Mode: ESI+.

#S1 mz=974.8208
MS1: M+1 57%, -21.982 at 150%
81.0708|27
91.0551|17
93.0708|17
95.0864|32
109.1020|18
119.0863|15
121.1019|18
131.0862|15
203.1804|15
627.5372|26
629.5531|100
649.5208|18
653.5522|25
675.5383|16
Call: Tentative composition C63H108NO6+. Retention time: 16.6 min. CE 25.
Peak formulas, by exact mass: 81.0708: C6H9+; 91.0551: C7H7+; 93.0708: C7H9+; 95.0864: C7H11+; 109.1020: C8H13+; 119.0863: C9H11+; 121.1019: C9H13+; 131.0862: C10H11+; 203.1804: C15H23+; 627.5372: C41H71O4+; 629.5531: C41H73O4+; 675.5383: C45H71O4+

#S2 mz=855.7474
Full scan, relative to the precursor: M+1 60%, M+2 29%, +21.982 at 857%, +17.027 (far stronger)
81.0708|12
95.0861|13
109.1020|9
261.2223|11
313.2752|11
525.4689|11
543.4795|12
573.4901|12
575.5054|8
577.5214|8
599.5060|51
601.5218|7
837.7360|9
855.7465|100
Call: Likely formula C55H98O6 ([M+H]+, ion C55H99O6+). (p = 0.93). Retention time: 16.5 min. CE 25.
Peak formulas, by exact mass: 81.0708: C6H9+; 95.0861: C7H11+; 109.1020: C8H13+; 261.2223: C18H29O+; 313.2752: C19H37O3+; 525.4689: C36H61O2+; 543.4795: C36H63O3+; 573.4901: C37H65O4+; 577.5214: C37H69O4+; 599.5060: C39H67O4+; 601.5218: C39H69O4+; 855.7465: C55H99O6+ (precursor)

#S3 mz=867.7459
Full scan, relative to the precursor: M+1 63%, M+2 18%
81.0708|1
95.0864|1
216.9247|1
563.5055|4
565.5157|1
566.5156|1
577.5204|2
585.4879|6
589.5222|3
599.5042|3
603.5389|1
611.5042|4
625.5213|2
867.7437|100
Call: Likely formula C54H100O6 ([M+Na]+, ion C54H100NaO6+). Likely class: Glycerolipids. (p = 0.91). Retention time: 16.9 min. CE 25.
Peak formulas, by exact mass: 81.0708: C6H9+; 95.0864: C7H11+; 563.5055: C34H68NaO4+; 577.5204: C35H70NaO4+; 585.4879: C36H66NaO4+; 599.5042: C37H68NaO4+; 611.5042: C38H68NaO4+; 625.5213: C39H70NaO4+; 867.7437: C54H100NaO6+ (precursor)

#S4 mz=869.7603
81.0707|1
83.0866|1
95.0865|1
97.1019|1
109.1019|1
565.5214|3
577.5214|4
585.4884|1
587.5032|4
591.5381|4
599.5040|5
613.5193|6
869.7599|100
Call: Likely formula C54H102O6 ([M+Na]+, ion C54H102NaO6+). Likely class: Glycerolipids. (p = 0.98). Retention time: 17.2 min. CE 25.
Peak formulas, by exact mass: 81.0707: C6H9+; 83.0866: C6H11+; 95.0865: C7H11+; 97.1019: C7H13+; 109.1019: C8H13+; 585.4884: C36H66NaO4+; 599.5040: C37H68NaO4+; 613.5193: C38H70NaO4+; 869.7599: C54H102NaO6+ (precursor)

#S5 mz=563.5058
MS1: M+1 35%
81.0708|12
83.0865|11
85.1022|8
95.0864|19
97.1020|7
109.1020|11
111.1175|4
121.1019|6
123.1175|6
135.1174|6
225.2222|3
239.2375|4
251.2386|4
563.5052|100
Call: Composition C36H67O4+; not identified further. (p = 0.99). Retention time: 17.0 min. CE 25.
Peak formulas, by exact mass: 81.0708: C6H9+; 83.0865: C6H11+; 85.1022: C6H13+; 95.0864: C7H11+; 97.1020: C7H13+; 109.1020: C8H13+; 111.1175: C8H15+; 121.1019: C9H13+; 123.1175: C9H15+; 135.1174: C10H15+; 225.2222: C15H29O+; 251.2386: C17H31O+; 563.5052: C36H67O4+ (precursor)

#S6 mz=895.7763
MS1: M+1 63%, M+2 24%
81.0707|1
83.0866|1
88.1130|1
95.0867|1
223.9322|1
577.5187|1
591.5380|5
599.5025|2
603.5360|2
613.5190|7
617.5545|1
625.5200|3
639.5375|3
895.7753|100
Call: Likely formula C56H104O6 ([M+Na]+, ion C56H104NaO6+). (p = 0.96). Retention time: 17.2 min. CE 25.
Peak formulas, by exact mass: 81.0707: C6H9+; 83.0866: C6H11+; 95.0867: C7H11+; 603.5360: C37H72NaO4+; 613.5190: C38H70NaO4+; 625.5200: C39H70NaO4+; 639.5375: C40H72NaO4+; 895.7753: C56H104NaO6+ (precursor)

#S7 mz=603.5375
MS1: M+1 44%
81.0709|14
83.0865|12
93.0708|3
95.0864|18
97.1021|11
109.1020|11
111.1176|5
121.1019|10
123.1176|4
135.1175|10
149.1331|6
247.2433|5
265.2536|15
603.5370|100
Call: Composition C39H71O4+; not identified further. (p = 1.00). Retention time: 17.0 min. CE 25.
Peak formulas, by exact mass: 81.0709: C6H9+; 83.0865: C6H11+; 93.0708: C7H9+; 95.0864: C7H11+; 97.1021: C7H13+; 109.1020: C8H13+; 111.1176: C8H15+; 121.1019: C9H13+; 123.1176: C9H15+; 135.1175: C10H15+; 149.1331: C11H17+; 247.2433: C18H31+; 603.5370: C39H71O4+ (precursor)

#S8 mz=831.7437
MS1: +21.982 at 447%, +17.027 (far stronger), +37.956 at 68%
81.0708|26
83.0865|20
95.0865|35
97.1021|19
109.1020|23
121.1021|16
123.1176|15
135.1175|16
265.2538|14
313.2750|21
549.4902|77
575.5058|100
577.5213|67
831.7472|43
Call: Likely formula C53H98O6 ([M+H]+, ion C53H99O6+). Likely class: Glycerolipids. (p = 0.99). Retention time: 16.8 min. CE 25.
Peak formulas, by exact mass: 81.0708: C6H9+; 83.0865: C6H11+; 95.0865: C7H11+; 97.1021: C7H13+; 109.1020: C8H13+; 121.1021: C9H13+; 123.1176: C9H15+; 135.1175: C10H15+; 265.2538: C18H33O+; 313.2750: C19H37O3+; 549.4902: C35H65O4+; 575.5058: C37H67O4+; 831.7472: C53H99O6+ (precursor)

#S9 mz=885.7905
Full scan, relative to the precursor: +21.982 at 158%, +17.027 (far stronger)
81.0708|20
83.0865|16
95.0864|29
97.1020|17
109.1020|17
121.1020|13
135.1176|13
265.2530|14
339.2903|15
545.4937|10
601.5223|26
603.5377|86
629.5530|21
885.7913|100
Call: Level 3: C57H104O6 | [M+H]+ | TG 54:3 or isomer. Retention time: 17.1 min. CE 25.
Peak formulas, by exact mass: 81.0708: C6H9+; 83.0865: C6H11+; 95.0864: C7H11+; 97.1020: C7H13+; 109.1020: C8H13+; 121.1020: C9H13+; 135.1176: C10H15+; 603.5377: C39H71O4+; 885.7913: C57H105O6+ (precursor)

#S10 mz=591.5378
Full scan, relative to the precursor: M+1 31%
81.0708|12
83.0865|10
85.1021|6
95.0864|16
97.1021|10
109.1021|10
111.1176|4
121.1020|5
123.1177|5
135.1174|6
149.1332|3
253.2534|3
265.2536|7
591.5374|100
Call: Composition C38H71O4+; not identified further. (p = 1.00). Retention time: 17.2 min. CE 25.
Peak formulas, by exact mass: 81.0708: C6H9+; 83.0865: C6H11+; 85.1021: C6H13+; 95.0864: C7H11+; 97.1021: C7H13+; 109.1021: C8H13+; 111.1176: C8H15+; 121.1020: C9H13+; 123.1177: C9H15+; 135.1174: C10H15+; 149.1332: C11H17+; 591.5374: C38H71O4+ (precursor)

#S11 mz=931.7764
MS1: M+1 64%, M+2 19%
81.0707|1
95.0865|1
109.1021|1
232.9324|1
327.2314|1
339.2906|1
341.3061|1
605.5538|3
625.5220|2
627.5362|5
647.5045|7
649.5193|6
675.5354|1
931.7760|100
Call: Likely formula C59H104O6 ([M+Na]+, ion C59H104NaO6+). (p = 0.99). Retention time: 17.0 min. CE 25.
Peak formulas, by exact mass: 81.0707: C6H9+; 95.0865: C7H11+; 109.1021: C8H13+; 327.2314: C20H32NaO2+; 339.2906: C19H40NaO3+; 627.5362: C39H72NaO4+; 647.5045: C41H68NaO4+; 649.5193: C41H70NaO4+; 675.5354: C43H72NaO4+; 931.7760: C59H104NaO6+ (precursor)

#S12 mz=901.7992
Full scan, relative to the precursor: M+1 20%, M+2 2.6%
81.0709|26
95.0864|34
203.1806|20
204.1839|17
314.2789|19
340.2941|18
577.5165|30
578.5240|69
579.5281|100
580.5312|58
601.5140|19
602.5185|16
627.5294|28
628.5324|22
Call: Composition C56H105N2O6+; not identified further. Another ion of the same compound would help confirm this. (p = 0.97). Retention time: 16.7 min. CE 25.
Peak formulas, by exact mass: 81.0709: C6H9+; 95.0864: C7H11+; 203.1806: C15H23+; 602.5185: C38H68NO4+; 627.5294: C40H69NO4+•; 628.5324: C40H70NO4+

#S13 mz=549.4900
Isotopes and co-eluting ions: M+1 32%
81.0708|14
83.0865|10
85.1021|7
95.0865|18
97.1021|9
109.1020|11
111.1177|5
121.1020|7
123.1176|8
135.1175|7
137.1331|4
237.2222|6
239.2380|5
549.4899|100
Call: Composition C35H65O4+; not identified further. Likely class: Glycerolipids. (p = 1.00) Possibly an in-source product of S8. Retention time: 16.8 min. CE 25.
Peak formulas, by exact mass: 81.0708: C6H9+; 83.0865: C6H11+; 85.1021: C6H13+; 95.0865: C7H11+; 97.1021: C7H13+; 109.1020: C8H13+; 111.1177: C8H15+; 121.1020: C9H13+; 123.1176: C9H15+; 135.1175: C10H15+; 137.1331: C10H17+; 237.2222: C16H29O+; 239.2380: C16H31O+; 549.4899: C35H65O4+ (precursor)

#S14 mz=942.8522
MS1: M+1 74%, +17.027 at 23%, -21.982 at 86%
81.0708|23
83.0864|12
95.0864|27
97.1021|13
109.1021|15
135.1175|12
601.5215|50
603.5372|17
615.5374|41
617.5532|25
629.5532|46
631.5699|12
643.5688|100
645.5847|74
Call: triacylglycerol; TG 57:4; C60H108O6; [M+NH4]+. Sum composition; the individual chains are not resolved. Retention time: 17.2 min. CE 25.
Peak formulas, by exact mass: 81.0708: C6H9+; 83.0864: C6H11+; 95.0864: C7H11+; 97.1021: C7H13+; 109.1021: C8H13+; 135.1175: C10H15+; 601.5215: C39H69O4+; 603.5372: C39H71O4+; 615.5374: C40H71O4+; 617.5532: C40H73O4+; 629.5532: C41H73O4+; 631.5699: C41H75O4+; 643.5688: C42H75O4+; 645.5847: C42H77O4+

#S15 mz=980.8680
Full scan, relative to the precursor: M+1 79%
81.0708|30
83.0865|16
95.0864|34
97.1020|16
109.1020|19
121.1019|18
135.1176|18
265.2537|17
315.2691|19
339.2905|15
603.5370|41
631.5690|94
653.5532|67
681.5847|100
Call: Level 3: TG 60:6 | C63H110O6 | [M+NH4]+. Retention time: 17.2 min. CE 25.
Peak formulas, by exact mass: 81.0708: C6H9+; 83.0865: C6H11+; 95.0864: C7H11+; 97.1020: C7H13+; 109.1020: C8H13+; 121.1019: C9H13+; 135.1176: C10H15+; 265.2537: C18H33O+; 631.5690: C41H75O4+; 653.5532: C43H73O4+; 681.5847: C45H77O4+

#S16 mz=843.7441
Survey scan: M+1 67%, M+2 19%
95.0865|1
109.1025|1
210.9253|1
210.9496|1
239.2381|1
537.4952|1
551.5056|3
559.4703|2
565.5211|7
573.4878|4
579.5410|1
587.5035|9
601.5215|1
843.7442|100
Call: Likely formula C52H100O6 ([M+Na]+, ion C52H100NaO6+). Likely class: Glycerolipids. (p = 0.98). Retention time: 17.3 min. CE 25.
Peak formulas, by exact mass: 95.0865: C7H11+; 109.1025: C8H13+; 239.2381: C16H31O+; 565.5211: C34H70NaO4+; 573.4878: C35H66NaO4+; 579.5410: C37H71O4+; 587.5035: C36H68NaO4+; 601.5215: C37H70NaO4+; 843.7442: C52H100NaO6+ (precursor)

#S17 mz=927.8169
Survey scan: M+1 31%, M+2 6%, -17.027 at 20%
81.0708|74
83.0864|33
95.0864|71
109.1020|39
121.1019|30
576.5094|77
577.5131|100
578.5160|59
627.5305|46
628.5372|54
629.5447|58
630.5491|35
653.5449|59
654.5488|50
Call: Composition C58H107N2O6+; not identified further. Another ion of the same compound would help confirm this. (p = 0.95). Retention time: 16.6 min. CE 25.
Peak formulas, by exact mass: 81.0708: C6H9+; 83.0864: C6H11+; 95.0864: C7H11+; 109.1020: C8H13+; 121.1019: C9H13+; 577.5131: C36H67NO4+•; 628.5372: C40H70NO4+; 629.5447: C40H71NO4+•; 630.5491: C40H72NO4+; 653.5449: C42H71NO4+•; 654.5488: C42H72NO4+

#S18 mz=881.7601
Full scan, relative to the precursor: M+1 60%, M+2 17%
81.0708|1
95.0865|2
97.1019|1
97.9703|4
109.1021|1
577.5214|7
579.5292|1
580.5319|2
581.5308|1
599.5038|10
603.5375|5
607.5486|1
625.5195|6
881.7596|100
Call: Likely formula C55H102O6 ([M+Na]+, ion C55H102NaO6+). (p = 0.94). Retention time: 17.0 min. CE 25.
Peak formulas, by exact mass: 81.0708: C6H9+; 95.0865: C7H11+; 97.1019: C7H13+; 109.1021: C8H13+; 581.5308: C38H70NaO2+; 599.5038: C37H68NaO4+; 607.5486: C40H72NaO2+; 625.5195: C39H70NaO4+; 881.7596: C55H102NaO6+ (precursor)

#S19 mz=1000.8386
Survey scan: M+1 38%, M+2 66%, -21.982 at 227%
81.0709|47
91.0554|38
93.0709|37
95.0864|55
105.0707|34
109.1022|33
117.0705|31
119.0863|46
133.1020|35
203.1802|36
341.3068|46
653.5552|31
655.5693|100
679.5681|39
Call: Tentative composition C65H110NO6+. Retention time: 16.7 min. CE 25.
Peak formulas, by exact mass: 81.0709: C6H9+; 91.0554: C7H7+; 93.0709: C7H9+; 95.0864: C7H11+; 105.0707: C8H9+; 109.1022: C8H13+; 117.0705: C9H9+; 119.0863: C9H11+; 133.1020: C10H13+; 203.1802: C15H23+; 341.3068: C21H41O3+; 653.5552: C43H73O4+; 655.5693: C43H75O4+

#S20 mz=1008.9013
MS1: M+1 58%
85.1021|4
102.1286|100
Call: Composition C65H118NO6+; not identified further. Likely class: Glycerolipids. (p = 0.95). Retention time: 16.6 min. CE 25.
Peak formulas, by exact mass: 85.1021: C6H13+

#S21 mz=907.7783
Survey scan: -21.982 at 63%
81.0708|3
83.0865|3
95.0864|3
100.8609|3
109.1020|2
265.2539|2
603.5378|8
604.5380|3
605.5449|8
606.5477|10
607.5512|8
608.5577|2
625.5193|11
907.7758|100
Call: Likely formula C57H104O6 ([M+Na]+, ion C57H104NaO6+). Likely class: Glycerolipids. (p = 0.93). Retention time: 17.1 min. CE 25.
Peak formulas, by exact mass: 81.0708: C6H9+; 83.0865: C6H11+; 95.0864: C7H11+; 109.1020: C8H13+; 265.2539: C18H33O+; 607.5512: C42H71O2+; 625.5193: C39H70NaO4+; 907.7758: C57H104NaO6+ (precursor)

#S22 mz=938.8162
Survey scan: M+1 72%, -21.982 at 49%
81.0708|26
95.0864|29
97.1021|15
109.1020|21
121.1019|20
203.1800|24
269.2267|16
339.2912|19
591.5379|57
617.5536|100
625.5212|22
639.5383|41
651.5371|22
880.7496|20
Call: Likely formula C60H104O6 ([M+NH4]+, ion C60H108NO6+). (p = 0.97). Retention time: 16.9 min. CE 25.
Peak formulas, by exact mass: 81.0708: C6H9+; 95.0864: C7H11+; 97.1021: C7H13+; 109.1020: C8H13+; 121.1019: C9H13+; 339.2912: C21H39O3+; 591.5379: C38H71O4+; 617.5536: C40H73O4+; 639.5383: C42H71O4+; 880.7496: C56H98NO6+ (C4H10 lost)

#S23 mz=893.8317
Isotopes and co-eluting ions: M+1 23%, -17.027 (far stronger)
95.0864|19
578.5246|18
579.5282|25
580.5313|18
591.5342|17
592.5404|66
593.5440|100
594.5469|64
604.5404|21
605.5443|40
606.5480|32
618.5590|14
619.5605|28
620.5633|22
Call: Composition C55H109N2O6+; not identified further. Another ion of the same compound would help confirm this. (p = 0.97). Retention time: 17.2 min. CE 25.
Peak formulas, by exact mass: 95.0864: C7H11+; 591.5342: C33H71N2O6+; 605.5443: C38H71NO4+•; 606.5480: C38H72NO4+; 619.5605: C39H73NO4+•

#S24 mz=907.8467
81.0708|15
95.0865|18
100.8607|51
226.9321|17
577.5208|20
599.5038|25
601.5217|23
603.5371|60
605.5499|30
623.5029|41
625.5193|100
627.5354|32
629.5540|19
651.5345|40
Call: Composition C56H111N2O6+; not identified further. Another ion of the same compound would help confirm this. (p = 0.96). Retention time: 17.1 min. CE 25.
Peak formulas, by exact mass: 81.0708: C6H9+; 95.0865: C7H11+; 577.5208: C32H69N2O6+; 599.5038: C34H67N2O6+; 601.5217: C34H69N2O6+; 603.5371: C34H71N2O6+; 605.5499: C34H73N2O6+; 625.5193: C36H69N2O6+; 627.5354: C36H71N2O6+; 629.5540: C36H73N2O6+

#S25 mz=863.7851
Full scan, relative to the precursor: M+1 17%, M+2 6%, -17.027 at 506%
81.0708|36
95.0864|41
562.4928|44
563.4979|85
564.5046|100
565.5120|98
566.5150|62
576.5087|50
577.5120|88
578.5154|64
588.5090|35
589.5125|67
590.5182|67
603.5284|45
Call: Composition C53H103N2O6+; not identified further. Another ion of the same compound would help confirm this. (p = 0.94). Retention time: 16.6 min. CE 25.
Peak formulas, by exact mass: 81.0708: C6H9+; 95.0864: C7H11+; 564.5046: C35H66NO4+; 577.5120: C36H67NO4+•; 589.5125: C37H67NO4+•; 590.5182: C37H68NO4+; 603.5284: C38H69NO4+•

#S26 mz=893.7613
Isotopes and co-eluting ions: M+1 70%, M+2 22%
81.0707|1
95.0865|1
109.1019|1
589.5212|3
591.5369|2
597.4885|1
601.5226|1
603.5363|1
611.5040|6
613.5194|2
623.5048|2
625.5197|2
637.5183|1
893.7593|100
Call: Likely formula C56H102O6 ([M+Na]+, ion C56H102NaO6+). Likely class: Glycerolipids. (p = 0.94). Retention time: 17.0 min. CE 25.
Peak formulas, by exact mass: 81.0707: C6H9+; 95.0865: C7H11+; 109.1019: C8H13+; 589.5212: C36H70NaO4+; 591.5369: C36H72NaO4+; 597.4885: C37H66NaO4+; 603.5363: C37H72NaO4+; 611.5040: C38H68NaO4+; 613.5194: C38H70NaO4+; 623.5048: C39H68NaO4+; 625.5197: C39H70NaO4+; 893.7593: C56H102NaO6+ (precursor)

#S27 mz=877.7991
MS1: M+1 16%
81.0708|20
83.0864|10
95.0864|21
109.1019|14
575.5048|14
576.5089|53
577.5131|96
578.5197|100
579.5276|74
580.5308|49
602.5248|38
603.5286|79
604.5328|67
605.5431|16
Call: Tentative composition C54H105N2O6+. Another ion of the same compound would help confirm this. (p = 0.88). Retention time: 16.9 min. CE 25.
Peak formulas, by exact mass: 81.0708: C6H9+; 83.0864: C6H11+; 95.0864: C7H11+; 109.1019: C8H13+; 575.5048: C32H67N2O6+; 577.5131: C36H67NO4+•; 578.5197: C36H68NO4+; 603.5286: C38H69NO4+•; 604.5328: C38H70NO4+; 605.5431: C38H71NO4+•

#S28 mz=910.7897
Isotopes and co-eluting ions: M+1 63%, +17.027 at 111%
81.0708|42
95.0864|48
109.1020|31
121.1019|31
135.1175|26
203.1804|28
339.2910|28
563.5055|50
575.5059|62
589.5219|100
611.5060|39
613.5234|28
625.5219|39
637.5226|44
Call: Level 3: TG 55:6 | C58H100O6 | [M+NH4]+. Retention time: 16.5 min. CE 25.
Peak formulas, by exact mass: 81.0708: C6H9+; 95.0864: C7H11+; 109.1020: C8H13+; 121.1019: C9H13+; 135.1175: C10H15+; 203.1804: C15H23+; 339.2910: C21H39O3+; 575.5059: C37H67O4+; 589.5219: C38H69O4+; 611.5060: C40H67O4+; 613.5234: C40H69O4+; 625.5219: C41H69O4+; 637.5226: C42H69O4+

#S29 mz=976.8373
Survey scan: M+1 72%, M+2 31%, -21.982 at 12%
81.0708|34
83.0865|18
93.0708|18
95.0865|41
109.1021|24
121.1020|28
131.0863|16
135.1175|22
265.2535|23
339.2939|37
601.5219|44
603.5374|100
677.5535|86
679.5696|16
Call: Composition C63H110NO6+; not identified further. Likely class: Glycerolipids. (p = 0.99). Retention time: 16.7 min. CE 25.
Peak formulas, by exact mass: 81.0708: C6H9+; 83.0865: C6H11+; 93.0708: C7H9+; 95.0865: C7H11+; 109.1021: C8H13+; 121.1020: C9H13+; 131.0863: C10H11+; 135.1175: C10H15+; 339.2939: C24H37N+•; 601.5219: C39H69O4+; 603.5374: C39H71O4+; 677.5535: C45H73O4+; 679.5696: C45H75O4+

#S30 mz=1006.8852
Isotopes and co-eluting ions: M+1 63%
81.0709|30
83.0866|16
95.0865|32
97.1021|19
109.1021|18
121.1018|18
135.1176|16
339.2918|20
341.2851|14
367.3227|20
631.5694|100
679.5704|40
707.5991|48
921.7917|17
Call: triacylglycerol; TG 62:7; C65H112O6; [M+NH4]+. Sum composition; the individual chains are not resolved. Retention time: 17.3 min. CE 25.
Peak formulas, by exact mass: 81.0709: C6H9+; 83.0866: C6H11+; 95.0865: C7H11+; 97.1021: C7H13+; 109.1021: C8H13+; 121.1018: C9H13+; 135.1176: C10H15+; 339.2918: C21H39O3+; 367.3227: C23H43O3+; 631.5694: C41H75O4+; 679.5704: C45H75O4+

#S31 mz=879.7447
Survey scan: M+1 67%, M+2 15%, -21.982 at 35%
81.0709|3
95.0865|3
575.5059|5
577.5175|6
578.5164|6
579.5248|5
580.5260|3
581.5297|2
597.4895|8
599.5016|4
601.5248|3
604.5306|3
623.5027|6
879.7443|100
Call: Likely formula C55H100O6 ([M+Na]+, ion C55H100NaO6+). (p = 0.91). Retention time: 16.8 min. CE 25.
Peak formulas, by exact mass: 81.0709: C6H9+; 95.0865: C7H11+; 581.5297: C38H70NaO2+; 597.4895: C37H66NaO4+; 601.5248: C39H69O4+; 879.7443: C55H100NaO6+ (precursor)

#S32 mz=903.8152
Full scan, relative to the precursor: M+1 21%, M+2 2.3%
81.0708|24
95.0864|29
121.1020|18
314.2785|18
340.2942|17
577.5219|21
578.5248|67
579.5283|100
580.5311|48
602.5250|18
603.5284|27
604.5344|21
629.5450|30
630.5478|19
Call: Composition C56H107N2O6+; not identified further. Another ion of the same compound would help confirm this. (p = 0.96). Retention time: 17.0 min. CE 25.
Peak formulas, by exact mass: 81.0708: C6H9+; 95.0864: C7H11+; 121.1020: C9H13+; 603.5284: C38H69NO4+•; 604.5344: C38H70NO4+; 629.5450: C40H71NO4+•

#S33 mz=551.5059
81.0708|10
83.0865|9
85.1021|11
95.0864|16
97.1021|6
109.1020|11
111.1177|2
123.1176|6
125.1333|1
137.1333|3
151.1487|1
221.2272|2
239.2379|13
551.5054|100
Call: Composition C35H67O4+; not identified further. Likely class: Glycerolipids. (p = 1.00). Retention time: 17.1 min. CE 25.
Peak formulas, by exact mass: 81.0708: C6H9+; 83.0865: C6H11+; 85.1021: C6H13+; 95.0864: C7H11+; 97.1021: C7H13+; 109.1020: C8H13+; 111.1177: C8H15+; 123.1176: C9H15+; 125.1333: C9H17+; 137.1333: C10H17+; 151.1487: C11H19+; 221.2272: C16H29+; 239.2379: C16H31O+; 551.5054: C35H67O4+ (precursor)

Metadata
Organism or sample type: Mus musculus
Mass spectrometer: Thermo Q Exactive Plus Orbitrap
Material: liver
Treatment: high-fat diet
Time: 16 weeks
Genotype: LBP overexpression knock-in (LBP KI/KI)
Method: positive mode, reversed phase C18
Sample: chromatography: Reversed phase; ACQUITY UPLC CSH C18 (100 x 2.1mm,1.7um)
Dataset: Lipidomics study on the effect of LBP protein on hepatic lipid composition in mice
